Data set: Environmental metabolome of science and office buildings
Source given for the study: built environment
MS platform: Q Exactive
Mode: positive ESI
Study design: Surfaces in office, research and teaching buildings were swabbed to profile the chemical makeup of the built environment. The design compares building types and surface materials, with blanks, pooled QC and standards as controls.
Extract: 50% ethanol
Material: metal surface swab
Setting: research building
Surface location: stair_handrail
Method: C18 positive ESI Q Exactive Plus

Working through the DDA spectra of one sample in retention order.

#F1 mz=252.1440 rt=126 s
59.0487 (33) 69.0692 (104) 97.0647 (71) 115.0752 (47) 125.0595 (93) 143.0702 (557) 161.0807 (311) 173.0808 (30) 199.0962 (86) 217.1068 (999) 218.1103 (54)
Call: Fragments: 217.1068 C10H17O5+, 161.0807 C7H13O4+, 143.0702 C7H11O3+, 69.0692 C5H9+. Likely formula C10H18O6 ([M+NH4]+, ion C10H22NO6+). Class: Hydroxy acids and derivatives.
Chance of each structure for C10H18O6 [M+NH4]+: 13% 7-(2,3-dihydroxypropoxy)-7-oxoheptanoic acid, O=C(O)CCCCCC(=O)OCC(O)CO (in silico); 5% O=C(O)CCCCCC(=O)OC(CO)CO (in silico); 82% not listed

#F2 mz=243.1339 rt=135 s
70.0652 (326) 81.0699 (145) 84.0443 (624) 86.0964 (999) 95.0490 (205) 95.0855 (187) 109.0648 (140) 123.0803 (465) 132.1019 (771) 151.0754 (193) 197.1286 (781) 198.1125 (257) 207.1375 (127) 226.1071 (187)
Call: Peaks explained: 197.1286 C10H17N2O2+, 132.1019 C6H14NO2+, 123.0803 C8H11O+, 86.0964 C5H12N+, 84.0443 C4H6NO+, 70.0652 C4H8N+. The ion is C11H19N2O4+.

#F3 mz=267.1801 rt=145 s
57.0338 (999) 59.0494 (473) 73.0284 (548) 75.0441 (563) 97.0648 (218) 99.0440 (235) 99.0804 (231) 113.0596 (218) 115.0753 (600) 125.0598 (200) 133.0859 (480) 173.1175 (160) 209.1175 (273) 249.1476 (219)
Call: Likely formula C12H26O6 ([M+H]+, ion C12H27O6+).
Chance of each structure for C12H26O6 [M+H]+: 9% 1-[2,3-bis(2-hydroxypropoxy)propoxy]propan-2-ol, CC(O)COCC(COCC(C)O)OCC(C)O; 6% 3-[2,3-bis(3-hydroxypropoxy)propoxy]propan-1-ol, OCCCOCC(COCCCO)OCCCO; 85% not listed

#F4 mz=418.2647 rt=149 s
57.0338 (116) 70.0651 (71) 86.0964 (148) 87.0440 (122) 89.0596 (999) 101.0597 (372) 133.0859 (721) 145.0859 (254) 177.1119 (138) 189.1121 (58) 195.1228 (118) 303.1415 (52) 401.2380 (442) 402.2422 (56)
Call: Likely formula C17H36O10 ([M+NH4]+, ion C17H40NO10+). Class: Glycerolipids.
Chance of each structure for C17H36O10 [M+NH4]+: 8% OCCOCCOCCOCCOCCOCC(O)COCCOCCO (in silico); 7% OCCOCCOCCOCCOCC(O)COCCOCCOCCO (in silico); 85% not listed

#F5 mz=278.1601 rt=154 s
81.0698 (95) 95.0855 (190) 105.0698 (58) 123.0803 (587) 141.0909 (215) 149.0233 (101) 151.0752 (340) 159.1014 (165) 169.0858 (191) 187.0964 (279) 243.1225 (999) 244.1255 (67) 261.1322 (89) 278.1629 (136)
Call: Likely formula C12H20O6 ([M+NH4]+, ion C12H24NO6+).

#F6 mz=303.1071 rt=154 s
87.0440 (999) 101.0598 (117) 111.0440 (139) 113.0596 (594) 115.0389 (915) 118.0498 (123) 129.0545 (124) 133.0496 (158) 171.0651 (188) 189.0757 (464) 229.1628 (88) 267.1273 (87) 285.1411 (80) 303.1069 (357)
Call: Fragment formulas: 115.0389 C5H7O3+, 113.0596 C6H9O2+, 87.0440 C4H7O2+. The ion is C13H19O8+.

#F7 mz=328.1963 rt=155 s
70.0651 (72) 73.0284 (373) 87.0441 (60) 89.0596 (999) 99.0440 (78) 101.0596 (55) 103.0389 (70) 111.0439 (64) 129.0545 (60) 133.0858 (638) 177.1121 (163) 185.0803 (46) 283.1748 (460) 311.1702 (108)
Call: The ion is C13H30NO8+.

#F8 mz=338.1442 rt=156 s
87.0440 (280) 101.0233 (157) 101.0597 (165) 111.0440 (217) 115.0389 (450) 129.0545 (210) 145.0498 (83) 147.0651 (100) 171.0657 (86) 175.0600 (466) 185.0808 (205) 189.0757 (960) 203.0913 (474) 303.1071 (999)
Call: Fragments: 303.1071 C13H19O8+, 203.0913 C9H15O5+, 189.0757 C8H13O5+, 175.0600 C7H11O5+. Likely formula C13H20O9 ([M+NH4]+, ion C13H24NO9+).

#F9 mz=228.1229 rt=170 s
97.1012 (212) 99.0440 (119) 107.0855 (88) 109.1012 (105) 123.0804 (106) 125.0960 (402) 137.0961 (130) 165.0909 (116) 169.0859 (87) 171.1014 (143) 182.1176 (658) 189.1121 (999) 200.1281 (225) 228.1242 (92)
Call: The ion is C11H18NO4+.

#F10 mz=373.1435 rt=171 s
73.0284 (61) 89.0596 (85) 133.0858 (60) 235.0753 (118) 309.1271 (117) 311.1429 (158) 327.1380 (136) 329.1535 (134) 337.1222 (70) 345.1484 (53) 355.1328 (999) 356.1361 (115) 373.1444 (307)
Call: Level 4: C24H21O4+.

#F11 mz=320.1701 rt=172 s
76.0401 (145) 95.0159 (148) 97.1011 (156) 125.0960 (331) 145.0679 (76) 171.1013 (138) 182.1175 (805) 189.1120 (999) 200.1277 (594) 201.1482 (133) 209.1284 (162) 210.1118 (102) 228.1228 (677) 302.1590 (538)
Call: Assigned ions: 302.1590 C14H24NO6+, 228.1228 C11H18NO4+, 200.1277 C10H18NO3+, 189.1120 C9H17O4+, 182.1175 C10H16NO2+, 125.0960 C8H13O+. Likely formula C14H25NO7 ([M+H]+, ion C14H26NO7+). Class: Carboxylic acids and derivatives.
Chance of each structure for C14H25NO7 [M+H]+: 18% O=C(O)CNC(=O)CCCCCCCC(=O)OCC(O)CO (in silico); 82% not listed

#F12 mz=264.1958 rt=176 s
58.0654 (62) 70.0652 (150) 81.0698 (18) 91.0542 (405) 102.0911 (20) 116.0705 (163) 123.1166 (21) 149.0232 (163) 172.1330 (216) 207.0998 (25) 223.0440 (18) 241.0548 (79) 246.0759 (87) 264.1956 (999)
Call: Main product ions: 172.1330 C9H18NO2+, 91.0542 C7H7+. The ion is C16H26NO2+.
Chance of each structure for C16H26NO2 [M]+: 14% CCCCOC(=O)CC[N+](C)(C)Cc1ccccc1 (in silico); 4% CCCCOC(=O)C(C)[N+](C)(C)Cc1ccccc1 (in silico); 82% not listed

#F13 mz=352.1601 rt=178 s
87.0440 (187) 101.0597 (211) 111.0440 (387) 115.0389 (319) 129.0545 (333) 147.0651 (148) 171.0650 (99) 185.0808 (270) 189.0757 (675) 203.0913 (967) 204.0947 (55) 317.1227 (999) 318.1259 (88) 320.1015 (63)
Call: Likely formula C14H22O9 ([M+NH4]+, ion C14H26NO9+).

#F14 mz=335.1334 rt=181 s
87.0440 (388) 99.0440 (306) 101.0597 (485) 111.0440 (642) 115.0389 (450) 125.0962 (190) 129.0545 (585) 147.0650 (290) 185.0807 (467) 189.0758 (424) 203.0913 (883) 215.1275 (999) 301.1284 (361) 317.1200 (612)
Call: Ion formula probably C14H23O9+.

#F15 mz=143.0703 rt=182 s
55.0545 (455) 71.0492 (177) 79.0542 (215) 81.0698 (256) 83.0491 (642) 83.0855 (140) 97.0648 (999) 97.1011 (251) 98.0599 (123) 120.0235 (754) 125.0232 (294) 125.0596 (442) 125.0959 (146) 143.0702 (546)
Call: Main product ions: 97.0648 C6H9O+, 83.0491 C5H7O+, 55.0545 C4H7+. The ion is C7H11O3+.

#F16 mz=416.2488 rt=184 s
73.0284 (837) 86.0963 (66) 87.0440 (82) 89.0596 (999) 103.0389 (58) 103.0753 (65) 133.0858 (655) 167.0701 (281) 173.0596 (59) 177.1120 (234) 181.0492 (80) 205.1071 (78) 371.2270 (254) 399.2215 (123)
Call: Likely formula C17H34O10 ([M+NH4]+, ion C17H38NO10+).
Chance of each structure for C17H34O10 [M+NH4]+: 13% O=COCCOCCOCCOCCOCCOCCOCCOCCO (in silico); 6% O=C(O)CCOCCOCCOCCOCCOCCOCCOCCO; 3% COC(=O)COCCOCCOCCOCCOCCOCCOCCO; 78% not listed

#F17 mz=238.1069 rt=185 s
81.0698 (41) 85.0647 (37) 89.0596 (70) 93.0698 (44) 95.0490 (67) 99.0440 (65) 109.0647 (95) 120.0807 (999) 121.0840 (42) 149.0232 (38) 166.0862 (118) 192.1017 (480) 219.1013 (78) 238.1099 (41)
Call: Assigned ions: 192.1017 C11H14NO2+, 166.0862 C9H12NO2+, 120.0807 C8H10N+, 109.0647 C7H9O+. Likely formula C12H15NO4 ([M+H]+, ion C12H16NO4+). Class: Carboxylic acids and derivatives.
Chance of each structure for C12H15NO4 [M+H]+: 27% N-lactoyl-phenylalanine, CC(O)C(=O)NC(Cc1ccccc1)C(=O)O; 73% not listed

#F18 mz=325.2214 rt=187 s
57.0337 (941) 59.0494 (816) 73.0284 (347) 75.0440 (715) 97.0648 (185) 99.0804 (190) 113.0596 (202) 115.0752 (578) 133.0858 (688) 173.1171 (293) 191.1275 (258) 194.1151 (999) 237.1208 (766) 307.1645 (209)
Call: Main product ions: 59.0494 C3H7O+, 57.0337 C3H5O+. Likely formula C15H32O7 ([M+H]+, ion C15H33O7+).
Chance of each structure for C15H32O7 [M+H]+: 12% CC(O)COCC(COCC(C)OCC(C)O)OCC(C)O; 5% CC(O)COC(C)COCC(O)COC(C)COC(C)CO; 83% not listed

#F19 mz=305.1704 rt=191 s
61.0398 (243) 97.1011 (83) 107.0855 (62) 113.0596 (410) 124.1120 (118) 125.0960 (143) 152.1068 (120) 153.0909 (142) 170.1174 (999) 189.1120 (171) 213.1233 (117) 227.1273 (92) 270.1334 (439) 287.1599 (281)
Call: Likely formula C13H24N2O6 ([M+H]+, ion C13H25N2O6+).

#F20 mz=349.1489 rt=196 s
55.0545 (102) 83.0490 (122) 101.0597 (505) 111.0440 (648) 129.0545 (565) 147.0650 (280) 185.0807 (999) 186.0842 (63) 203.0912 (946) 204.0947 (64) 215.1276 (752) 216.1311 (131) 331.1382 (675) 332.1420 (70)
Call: Ion formula probably C15H25O9+. Another ion of the same compound would help confirm this.

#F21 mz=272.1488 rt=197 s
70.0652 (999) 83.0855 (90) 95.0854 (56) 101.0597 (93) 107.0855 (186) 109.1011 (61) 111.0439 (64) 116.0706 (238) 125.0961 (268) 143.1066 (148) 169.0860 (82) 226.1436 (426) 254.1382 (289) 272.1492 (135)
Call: The ion is C13H22NO5+. Class: Carboxylic acids and derivatives.

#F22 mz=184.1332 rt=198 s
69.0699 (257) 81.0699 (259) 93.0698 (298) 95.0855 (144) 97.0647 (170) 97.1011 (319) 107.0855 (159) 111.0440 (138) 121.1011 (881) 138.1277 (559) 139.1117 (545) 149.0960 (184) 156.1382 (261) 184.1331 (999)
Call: The ion is C10H18NO2+.

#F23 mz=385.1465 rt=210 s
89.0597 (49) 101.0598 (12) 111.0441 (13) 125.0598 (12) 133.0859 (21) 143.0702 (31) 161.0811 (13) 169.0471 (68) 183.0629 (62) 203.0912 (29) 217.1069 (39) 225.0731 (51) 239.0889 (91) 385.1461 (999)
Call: Likely formula C16H26O9 ([M+Na]+, ion C16H26NaO9+). Class: Glycerolipids.

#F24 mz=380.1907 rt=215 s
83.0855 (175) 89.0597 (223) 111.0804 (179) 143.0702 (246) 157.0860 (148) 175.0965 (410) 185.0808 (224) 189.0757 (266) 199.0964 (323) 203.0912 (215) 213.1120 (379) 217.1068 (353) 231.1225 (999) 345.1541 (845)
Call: Assigned ions: 345.1541 C16H25O8+, 231.1225 C11H19O5+, 217.1068 C10H17O5+, 213.1120 C11H17O4+, 199.0964 C10H15O4+, 175.0965 C8H15O4+. Likely formula C16H26O9 ([M+NH4]+, ion C16H30NO9+).

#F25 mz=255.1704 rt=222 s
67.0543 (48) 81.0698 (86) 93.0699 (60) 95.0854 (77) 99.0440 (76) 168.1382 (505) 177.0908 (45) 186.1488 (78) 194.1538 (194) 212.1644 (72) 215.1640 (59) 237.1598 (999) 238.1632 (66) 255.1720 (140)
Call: Fragments: 237.1598 C13H21N2O2+, 194.1538 C12H20NO+, 168.1382 C10H18NO+. The ion is C13H23N2O3+.

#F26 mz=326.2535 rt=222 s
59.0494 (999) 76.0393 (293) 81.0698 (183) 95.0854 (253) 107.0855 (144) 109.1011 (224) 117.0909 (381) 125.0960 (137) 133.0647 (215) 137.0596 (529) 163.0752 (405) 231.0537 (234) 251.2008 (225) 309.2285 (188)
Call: Assigned ions: 137.0596 C8H9O2+, 117.0909 C6H13O2+, 59.0494 C3H7O+. The ion is C15H36NO6+. Class: Organooxygen compounds.

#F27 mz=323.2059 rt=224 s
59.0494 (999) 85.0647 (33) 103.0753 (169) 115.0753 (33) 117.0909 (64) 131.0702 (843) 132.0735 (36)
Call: Fragment formulas: 131.0702 C6H11O3+, 59.0494 C3H7O+. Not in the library, but it fragments like PPG (5) (CC(O)COC(C)COC(C)COC(C)COC(C)CO) offset by +13.9793 = +O -H2. Ion C15H31O7+, neutral C15H30O7. Reads as CH2 oxidized to a carbonyl. The formula is firmer than the structure.

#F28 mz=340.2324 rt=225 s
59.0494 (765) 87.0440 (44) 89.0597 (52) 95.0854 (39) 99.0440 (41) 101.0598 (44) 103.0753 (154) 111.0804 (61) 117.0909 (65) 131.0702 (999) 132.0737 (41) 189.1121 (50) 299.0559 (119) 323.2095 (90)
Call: Likely formula C15H30O7 ([M+NH4]+, ion C15H34NO7+).
Chance of each structure for C15H30O7 [M+NH4]+: 17% CC(O)COC(C)COC(C)COC(C)COC(C)C(=O)O (in silico); 83% not listed

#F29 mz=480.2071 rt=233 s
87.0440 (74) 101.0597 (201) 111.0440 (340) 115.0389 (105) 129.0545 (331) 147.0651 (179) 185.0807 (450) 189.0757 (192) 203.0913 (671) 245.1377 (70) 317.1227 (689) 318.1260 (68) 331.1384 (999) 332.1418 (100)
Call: Likely formula C20H30O12 ([M+NH4]+, ion C20H34NO12+).

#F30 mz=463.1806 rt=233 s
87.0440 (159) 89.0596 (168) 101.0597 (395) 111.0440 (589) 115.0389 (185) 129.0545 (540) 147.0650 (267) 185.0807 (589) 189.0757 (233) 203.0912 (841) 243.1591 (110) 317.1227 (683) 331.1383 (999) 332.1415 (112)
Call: Fragment formulas: 331.1383 C15H23O8+, 317.1227 C14H21O8+, 203.0912 C9H15O5+, 111.0440 C6H7O2+. The ion is C20H31O12+.

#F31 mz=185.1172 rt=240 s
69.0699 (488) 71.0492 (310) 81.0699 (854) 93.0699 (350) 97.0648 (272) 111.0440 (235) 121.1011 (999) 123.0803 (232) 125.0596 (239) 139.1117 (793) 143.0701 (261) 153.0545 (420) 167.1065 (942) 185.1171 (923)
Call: The ion is C10H17O3+.

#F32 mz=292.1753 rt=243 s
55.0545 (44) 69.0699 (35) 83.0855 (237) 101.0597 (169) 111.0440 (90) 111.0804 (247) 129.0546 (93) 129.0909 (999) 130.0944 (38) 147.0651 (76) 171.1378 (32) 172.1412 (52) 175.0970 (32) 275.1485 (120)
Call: The ion is C13H26NO6+.

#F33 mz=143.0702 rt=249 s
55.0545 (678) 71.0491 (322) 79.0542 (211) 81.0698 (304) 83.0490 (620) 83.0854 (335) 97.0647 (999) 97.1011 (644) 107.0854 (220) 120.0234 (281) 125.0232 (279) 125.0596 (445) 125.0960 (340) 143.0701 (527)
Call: The ion is C7H11O3+.
